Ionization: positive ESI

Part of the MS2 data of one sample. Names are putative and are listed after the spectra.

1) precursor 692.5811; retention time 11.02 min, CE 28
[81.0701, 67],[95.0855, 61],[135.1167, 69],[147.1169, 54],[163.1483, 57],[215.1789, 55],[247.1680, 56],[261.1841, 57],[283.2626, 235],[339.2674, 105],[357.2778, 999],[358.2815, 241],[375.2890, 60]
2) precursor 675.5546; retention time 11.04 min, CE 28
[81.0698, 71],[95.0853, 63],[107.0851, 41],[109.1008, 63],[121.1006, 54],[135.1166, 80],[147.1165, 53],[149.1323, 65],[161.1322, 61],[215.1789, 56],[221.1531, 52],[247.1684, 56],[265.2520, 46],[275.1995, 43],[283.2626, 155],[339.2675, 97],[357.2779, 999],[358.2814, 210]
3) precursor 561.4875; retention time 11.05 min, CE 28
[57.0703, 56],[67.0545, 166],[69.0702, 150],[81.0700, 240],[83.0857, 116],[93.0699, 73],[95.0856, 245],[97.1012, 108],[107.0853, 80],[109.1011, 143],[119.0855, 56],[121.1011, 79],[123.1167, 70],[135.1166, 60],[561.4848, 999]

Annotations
1 (692.5811): Ion C42H78NO6+, likely [M+NH4]+ of C42H74O6; structure open.
Candidates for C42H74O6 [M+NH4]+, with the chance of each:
- CCCCCCC(O)CCCCCCCCCCC(=O)OC1CCC2(C)C(CCC3C2CC(O)C2(C)C(C(C)CCC(=O)O)CCC32)C1 (in silico) (0.07)
- CCCCCCC(O)CCCCCCCCCCC(=O)OC1CCC2(C)C(C1)CC(O)C1C2CCC2(C)C(C(C)CCC(=O)O)CCC12 (in silico) (0.06)
- none of these (0.87)
Peak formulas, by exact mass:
- m/z 81.0701 C6H9+
- m/z 95.0855 C7H11+
- m/z 135.1167 C10H15+
- m/z 147.1169 C11H15+
- m/z 163.1483 C12H19+
- m/z 215.1789 C16H23+
- m/z 261.1841 C17H25O2+
- m/z 283.2626 C18H35O2+
- m/z 339.2674 C24H35O+
- m/z 357.2778 C24H37O2+
- m/z 375.2890 C24H39O3+
2 (675.5546): Ion formula C42H75O6+; adduct and structure open. Likely class: Steroids and steroid derivatives.
Peak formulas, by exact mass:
- m/z 81.0698 C6H9+
- m/z 95.0853 C7H11+
- m/z 107.0851 C8H11+
- m/z 109.1008 C8H13+
- m/z 121.1006 C9H13+
- m/z 135.1166 C10H15+
- m/z 147.1165 C11H15+
- m/z 149.1323 C11H17+
- m/z 161.1322 C12H17+
- m/z 215.1789 C16H23+
- m/z 221.1531 C14H21O2+
- m/z 247.1684 C16H23O2+
- m/z 265.2520 C18H33O+
- m/z 275.1995 C18H27O2+
- m/z 283.2626 C18H35O2+
- m/z 339.2675 C24H35O+
- m/z 357.2779 C24H37O2+
3 (561.4875): Ion formula C36H65O4+; adduct and structure open.
Candidates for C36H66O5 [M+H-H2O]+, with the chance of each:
- CCCCCCC(O)CC=CCCCCCCCC(=O)OC(=O)CCCCCCCC=CCC(O)CCCCCC (0.04)
- CCCCCC=CCC(CCCCCCCCC(=O)O)OC(CC=CCCCCC)CCCCCCCCC(=O)O (0.04)
- CCCCCCC(CC=CCCCCCCCC(=O)O)OC(CC=CCCCCCCCC(=O)O)CCCCCC (0.04)
- CCCCCCC(O)CC=CCCCCCCCC(=O)OC(CC=CCCCCCCCC(=O)O)CCCCCC (0.03)
- none of these (0.85)
Peak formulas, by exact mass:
- m/z 57.0703 C4H9+
- m/z 67.0545 C5H7+
- m/z 69.0702 C5H9+
- m/z 81.0700 C6H9+
- m/z 83.0857 C6H11+
- m/z 93.0699 C7H9+
- m/z 95.0856 C7H11+
- m/z 97.1012 C7H13+
- m/z 107.0853 C8H11+
- m/z 109.1011 C8H13+
- m/z 119.0855 C9H11+
- m/z 121.1011 C9H13+
- m/z 123.1167 C9H15+
- m/z 135.1166 C10H15+
- m/z 561.4848 precursor
